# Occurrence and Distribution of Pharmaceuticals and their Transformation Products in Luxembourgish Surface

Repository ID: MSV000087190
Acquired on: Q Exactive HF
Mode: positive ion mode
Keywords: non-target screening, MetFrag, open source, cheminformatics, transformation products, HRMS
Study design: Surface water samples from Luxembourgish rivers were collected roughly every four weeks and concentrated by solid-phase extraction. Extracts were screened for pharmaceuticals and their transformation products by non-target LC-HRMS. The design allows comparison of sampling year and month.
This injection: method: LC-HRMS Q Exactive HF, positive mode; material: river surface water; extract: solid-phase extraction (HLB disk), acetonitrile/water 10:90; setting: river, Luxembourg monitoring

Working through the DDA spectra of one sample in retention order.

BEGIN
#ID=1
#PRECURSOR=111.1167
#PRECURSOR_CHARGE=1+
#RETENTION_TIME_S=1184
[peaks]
55.0544;31.9 C4H7+ (C4H8 lost)
68.9971;55.7
69.0699;100.0 C5H9+ (C3H6 lost)
78.9943;13.0
83.0492;4.2
83.0603;6.8
83.0855;9.9 C6H11+ (C2H4 lost)
93.0697;7.3
END
Composition C8H15+; not identified further. Confidence 1.00.
Chance of each structure for C8H16O [M+H-H2O]+: Octanal, CCCCCCCC=O, p=0.25; 2-Octanone, CCCCCCC(C)=O, p=0.07; 1-Octen-3-ol, C=CC(O)CCCCC, p=0.04; not listed, p=0.64

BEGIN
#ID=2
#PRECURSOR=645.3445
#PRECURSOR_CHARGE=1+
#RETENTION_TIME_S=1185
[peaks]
57.0700;2.8 C4H9+
71.0855;6.2 C5H11+
203.0525;3.9 C6H12NaO6+
325.1613;9.5 C15H26NaO6+
329.0835;4.3 C12H18NaO9+
357.1462;4.7
465.2818;2.7 C24H42NaO7+
483.2923;54.2 C24H44NaO8+
487.2144;25.0 C21H36NaO11+
645.3448;100.0 C30H54NaO13+ (precursor)
END
C30H54NaO13+; most likely C30H54O13 as [M+Na]+. No structure assigned. Confidence 0.99.

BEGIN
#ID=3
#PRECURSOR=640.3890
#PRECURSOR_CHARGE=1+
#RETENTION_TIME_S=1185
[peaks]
57.0700;42.5 C4H9+
69.0335;3.7
71.0855;100.0 C5H11+
97.0284;3.3
113.1324;30.4 C8H17+
123.1168;4.9 C9H15+
127.0388;15.3 C6H7O3+
141.1272;28.2 C9H17O+
208.0203;2.9
285.1690;9.9 C15H25O5+
END
C30H58NO13+; most likely C30H54O13 as [M+NH4]+. No structure assigned. Confidence 0.95.

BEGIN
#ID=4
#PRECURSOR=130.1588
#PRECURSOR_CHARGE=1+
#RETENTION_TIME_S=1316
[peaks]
57.0700;9.9 C4H9+ (C4H11N lost)
67.9491;1.9
74.0964;18.7 C4H12N+ (C4H8 lost)
86.0623;1.9
94.9630;1.7
102.0910;2.1
105.9656;1.8
116.9717;7.5
117.9795;7.0
130.1589;100.0 C8H20N+ (precursor)
END
Composition C8H20N+; not identified further. Confidence 1.00.

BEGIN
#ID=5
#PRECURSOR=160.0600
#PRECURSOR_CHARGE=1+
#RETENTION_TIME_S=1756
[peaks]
57.0336;15.8 C3H5O+
84.0443;8.3 C4H6NO+ (C2H4O3 lost)
86.0598;6.1 C4H8NO+ (C2H2O3 lost)
96.0443;5.8 C5H6NO+ (CH2O2 + H2O lost)
113.9637;14.4
114.0549;8.7 C5H8NO2+ (CH2O2 lost)
131.9741;10.0
132.0654;38.5 C5H10NO3+ (CO lost)
145.9897;5.0
160.0603;100.0 C6H10NO4+ (precursor)
END
Composition C6H10NO4+; not identified further. Confidence 0.95.
